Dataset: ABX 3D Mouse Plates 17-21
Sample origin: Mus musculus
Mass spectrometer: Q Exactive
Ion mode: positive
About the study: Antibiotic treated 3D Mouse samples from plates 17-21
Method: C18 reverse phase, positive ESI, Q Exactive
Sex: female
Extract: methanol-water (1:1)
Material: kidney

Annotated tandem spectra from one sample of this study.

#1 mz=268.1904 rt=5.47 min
55.0182 ... 105 "C3H3O+"; 55.0547 ... 71 "C4H7+"; 69.0702 ... 45 "C5H9+"; 70.0290 ... 72 "C3H4NO+"; 83.0856 ... 101 "C6H11+";
84.0808 ... 24; 93.0695 ... 19; 96.0445 ... 173 "C5H6NO+"; 97.1013 ... 75 "C7H13+"; 111.0806 ... 307 "C7H11O+";
111.1166 ... 18; 112.1120 ... 36 "C7H14N+"; 138.0911 ... 119 "C8H12NO+"; 154.1237 ... 19; 166.1224 ... 77 "C10H16NO+";
221.9080 ... 25; 222.1854 ... 638 "C14H24NO+ loss of CH2O2"; 223.1886 ... 20; 245.0461 ... 28; 264.9785 ... 17;
268.1906 ... 999 "precursor"
Result: Ion C15H26NO3+, likely [M+H]+ of C15H25NO3; structure open. Class: Carboxylic acids and derivatives. (p = 0.85)

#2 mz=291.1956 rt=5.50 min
67.0546 ... 103 "C5H7+"; 79.0544 ... 94 "C6H7+"; 81.0700 ... 199 "C6H9+"; 91.0542 ... 98 "C7H7+"; 93.0700 ... 245 "C7H9+";
95.0854 ... 118 "C7H11+"; 105.0699 ... 83 "C8H9+"; 107.0490 ... 186 "C7H7O+"; 107.0854 ... 229 "C8H11+"; 109.0644 ... 76 "C7H9O+";
109.1012 ... 179 "C8H13+"; 119.0859 ... 171 "C9H11+"; 121.0643 ... 102 "C8H9O+"; 121.1013 ... 220 "C9H13+"; 135.0805 ... 197 "C9H11O+";
135.1167 ... 215 "C10H15+"; 147.1168 ... 73 "C11H15+"; 149.1316 ... 79 "C11H17+"; 159.1167 ... 92 "C12H15+"; 163.1483 ... 77 "C12H19+";
175.1122 ... 82 "C12H15O+"; 291.1913 ... 999
Result: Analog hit: FA 18:3;O | [M+H-H2O]+ | delta +13.9793 | +O -H2. That gives C18H27O3+. Treat the relationship as a lead only.

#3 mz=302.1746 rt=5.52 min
55.0184 ... 140 "C3H3O+"; 55.0547 ... 44 "C4H7+"; 81.0700 ... 63 "C6H9+"; 83.0858 ... 55 "C6H11+"; 91.0543 ... 40 "C7H7+";
111.0803 ... 404 "C7H11O+"; 117.0697 ... 74 "C9H9+"; 119.0857 ... 43 "C9H11+"; 131.0856 ... 52 "C10H11+"; 144.0809 ... 223 "C10H10N+";
181.9196 ... 45; 237.9086 ... 53; 255.8802 ... 64; 256.1696 ... 577 "C17H22NO+ loss of CH2O2"; 302.1743 ... 999 "precursor"
Result: Ion C18H24NO3+, likely [M+H]+ of C18H23NO3; structure open. (p = 0.77)

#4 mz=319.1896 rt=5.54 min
67.0547 ... 28; 71.0497 ... 60 "C4H7O+"; 79.0547 ... 151 "C6H7+"; 81.0700 ... 848 "C6H9+"; 91.0545 ... 36;
93.0701 ... 98 "C7H9+"; 95.0490 ... 29; 95.0862 ... 28; 105.0703 ... 46 "C8H9+"; 107.0495 ... 39;
109.0649 ... 999 "C7H9O+"; 110.0683 ... 44; 121.1013 ... 32; 129.0695 ... 34; 131.0494 ... 57 "C9H7O+";
131.0860 ... 50 "C10H11+"; 133.0654 ... 111 "C9H9O+"; 145.1025 ... 28; 147.0807 ... 40 "C10H11O+"; 149.0964 ... 140 "C10H13O+";
165.0913 ... 35; 319.1894 ... 128 "precursor"
Result: Ion formula C19H27O4+; adduct and structure open. (p = 0.99)

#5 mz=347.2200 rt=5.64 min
55.0183 ... 67 "C3H3O+"; 59.0496 ... 195 "C3H7O+"; 71.0858 ... 99 "C5H11+"; 81.0701 ... 72 "C6H9+"; 99.0804 ... 67 "C6H11O+";
101.0598 ... 999 "C5H9O2+"; 105.0699 ... 200 "C8H9+"; 125.0963 ... 90 "C8H13O+"; 129.0546 ... 663 "C6H9O3+"; 131.0854 ... 75 "C10H11+";
133.0646 ... 189 "C9H9O+"; 143.0854 ... 60 "C11H11+"; 157.1017 ... 85 "C12H13+"; 161.1324 ... 95 "C12H17+"; 175.1474 ... 156 "C13H19+";
203.1428 ... 309 "C14H19O+"; 245.1910 ... 177; 273.1848 ... 280 "C18H25O2+ loss of C3H6O2"; 297.1855 ... 190 "C20H25O2+ loss of CH6O2"; 315.1953 ... 278 "C20H27O3+ loss of CH4O";
329.2108 ... 100 "C21H29O3+ loss of H2O"; 347.2220 ... 511 "precursor"
Result: Ion formula C21H31O4+; adduct and structure open. (p = 0.99)

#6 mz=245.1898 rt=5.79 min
57.0706 ... 53 "C4H9+"; 91.0547 ... 128 "C7H7+"; 105.0702 ... 164 "C8H9+"; 117.0702 ... 172 "C9H9+"; 129.0706 ... 42 "C10H9+";
131.0861 ... 209 "C10H11+"; 133.1014 ... 40 "C10H13+"; 145.1018 ... 62 "C11H13+"; 147.0812 ... 164 "C10H11O+ loss of C7H14"; 147.1174 ... 41 "C11H15+ loss of C6H10O";
149.0970 ... 42 "C10H13O+ loss of C7H12"; 157.1018 ... 66 "C12H13+ loss of C5H12O"; 161.0966 ... 47 "C11H13O+ loss of C6H12"; 161.1332 ... 189 "C12H17+ loss of C5H8O"; 175.1132 ... 41;
175.1493 ... 46; 183.0726 ... 46; 185.1333 ... 51 "C14H17+ loss of C3H8O"; 201.1642 ... 187 "C15H21+ loss of C2H4O"; 227.1799 ... 143 "C17H23+ loss of H2O";
235.8966 ... 65; 245.1899 ... 999 "precursor"
Result: Ion formula C17H25O+; adduct and structure open. (p = 1.00).
Chance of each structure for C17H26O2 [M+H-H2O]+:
- 6% 5-(4-hexylphenyl)pentanoic acid, CCCCCCc1ccc(CCCCC(=O)O)cc1
- 5% 6-(4-pentylphenyl)hexanoic acid, CCCCCc1ccc(CCCCCC(=O)O)cc1
- 89% none of these

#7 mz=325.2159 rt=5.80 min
67.0546 ... 107 "C5H7+"; 81.0700 ... 217 "C6H9+"; 91.0540 ... 73 "C7H7+"; 93.0698 ... 99 "C7H9+"; 95.0856 ... 83 "C7H11+";
105.0699 ... 68 "C8H9+"; 119.0857 ... 67 "C9H11+"; 121.1010 ... 63 "C9H13+"; 129.0702 ... 63 "C10H9+"; 133.1011 ... 63 "C10H13+";
135.1172 ... 63 "C10H15+"; 138.0914 ... 107; 143.0857 ... 78 "C11H11+"; 145.1011 ... 87 "C11H13+"; 169.1009 ... 96 "C13H13+";
171.1171 ... 80 "C13H15+"; 183.1169 ... 67 "C14H15+"; 184.0969 ... 76; 233.9004 ... 208; 261.8962 ... 149;
307.2049 ... 197 "C22H27O+ loss of H2O"; 325.2152 ... 999 "precursor"
Result: Ion formula C22H29O2+; adduct and structure open. (p = 1.00)

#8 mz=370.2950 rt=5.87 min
60.0812 ... 40; 73.0288 ... 27; 81.0696 ... 21; 85.0285 ... 999 "C4H5O2+"; 93.0697 ... 22;
111.0429 ... 20; 184.0725 ... 24; 194.2080 ... 21; 209.1906 ... 122 "C14H25O+"; 210.1493 ... 26;
227.2002 ... 71 "C14H27O2+"; 280.8131 ... 35; 311.2200 ... 131; 370.2953 ... 330 "precursor"
Result: acylcarnitine; CAR 14:1; C21H39NO4; [M+H]+.

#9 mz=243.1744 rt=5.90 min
57.0704 ... 92 "C4H9+"; 71.0858 ... 95 "C5H11+"; 85.1012 ... 32 "C6H13+"; 116.9719 ... 37; 131.0858 ... 108 "C10H11+";
143.0856 ... 88 "C11H11+"; 145.0650 ... 31 "C10H9O+ loss of C7H14"; 145.1012 ... 91 "C11H13+ loss of C6H10O"; 155.0852 ... 36 "C12H11+ loss of C5H12O"; 159.0807 ... 106 "C11H11O+ loss of C6H12";
159.1165 ... 78 "C12H15+ loss of C5H8O"; 169.1009 ... 64 "C13H13+ loss of C4H10O"; 173.0962 ... 92 "C12H13O+ loss of C5H10"; 173.1325 ... 59 "C13H17+ loss of C4H6O"; 183.1168 ... 33 "C14H15+ loss of C3H8O";
187.1481 ... 36 "C14H19+ loss of C3H4O"; 199.1479 ... 83 "C15H19+ loss of C2H4O"; 201.1635 ... 115 "C15H21+ loss of C2H2O"; 210.8840 ... 65; 225.1638 ... 137 "C17H21+ loss of H2O";
233.9001 ... 73; 243.1744 ... 999 "precursor"
Result: Ion formula C17H23O+; adduct and structure open. (p = 0.99)

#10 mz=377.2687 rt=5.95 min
67.0546 ... 188 "C5H7+"; 81.0700 ... 365 "C6H9+"; 91.0541 ... 209 "C7H7+"; 93.0699 ... 218 "C7H9+"; 95.0853 ... 221 "C7H11+";
105.0696 ... 387 "C8H9+"; 117.0698 ... 551 "C9H9+"; 119.0857 ... 182 "C9H11+"; 131.0857 ... 972 "C10H11+"; 145.1014 ... 562 "C11H13+";
155.0857 ... 236 "C12H11+"; 159.1161 ... 201 "C12H15+"; 173.1320 ... 223 "C13H17+"; 183.1170 ... 206 "C14H15+"; 197.1319 ... 194 "C15H17+";
201.1270 ... 404 "C14H17O+"; 201.1638 ... 462 "C15H21+"; 243.2096 ... 381; 257.2262 ... 220 "C19H29+"; 267.2109 ... 630 "C20H27+";
285.2217 ... 999 "C20H29O+ loss of C3H8O3"; 377.2711 ... 741 "precursor"
Result: Level 4: C23H37O4+.

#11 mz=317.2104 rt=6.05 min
67.0546 ... 153 "C5H7+"; 81.0701 ... 252 "C6H9+"; 93.0698 ... 233 "C7H9+"; 95.0856 ... 119 "C7H11+"; 105.0695 ... 126 "C8H9+";
107.0859 ... 82 "C8H11+"; 109.0649 ... 89 "C7H9O+"; 109.1006 ... 73 "C8H13+"; 119.0854 ... 118 "C9H11+"; 123.0803 ... 76 "C8H11O+";
129.0701 ... 82 "C10H9+"; 131.0860 ... 120 "C10H11+"; 133.1013 ... 81 "C10H13+"; 135.0801 ... 91 "C9H11O+"; 147.0800 ... 127 "C10H11O+";
155.0853 ... 82 "C12H11+"; 171.1163 ... 76 "C13H15+"; 183.1163 ... 111 "C14H15+"; 201.1259 ... 80; 285.1845 ... 123 "C19H25O2+ loss of CH4O";
299.2001 ... 286 "C20H27O2+ loss of H2O"; 317.2104 ... 999 "precursor"
Result: Ion formula C20H29O3+; adduct and structure open. (p = 1.00).
Chance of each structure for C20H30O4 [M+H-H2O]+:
- 27% Prostaglandin J2, CCCCCC(O)C=CC1C(=O)C=CC1CC=CCCCC(=O)O
- 73% none of these

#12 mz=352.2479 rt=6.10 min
55.0549 ... 194 "C4H7+"; 67.0547 ... 189 "C5H7+"; 69.0705 ... 177 "C5H9+"; 79.0547 ... 169 "C6H7+"; 81.0701 ... 346 "C6H9+";
83.0858 ... 168 "C6H11+"; 93.0702 ... 232 "C7H9+"; 95.0492 ... 210 "C6H7O+"; 95.0858 ... 192 "C7H11+"; 97.1015 ... 179 "C7H13+";
107.0856 ... 246 "C8H11+"; 109.1013 ... 212 "C8H13+"; 125.0960 ... 207 "C8H13O+"; 140.1433 ... 235 "C9H18N+"; 151.1119 ... 203 "C10H15O+";
154.1224 ... 298 "C9H16NO+"; 163.1122 ... 149 "C11H15O+"; 275.2006 ... 181 "C18H27O2+ loss of C2H7NO2"; 292.2266 ... 580 "C18H30NO2+ loss of C2H4O2"; 293.2091 ... 430;
310.2381 ... 301 "C18H32NO3+ loss of C2H2O"; 352.2488 ... 999 "precursor"
Result: Ion formula C20H34NO4+; adduct and structure open. (p = 0.99)
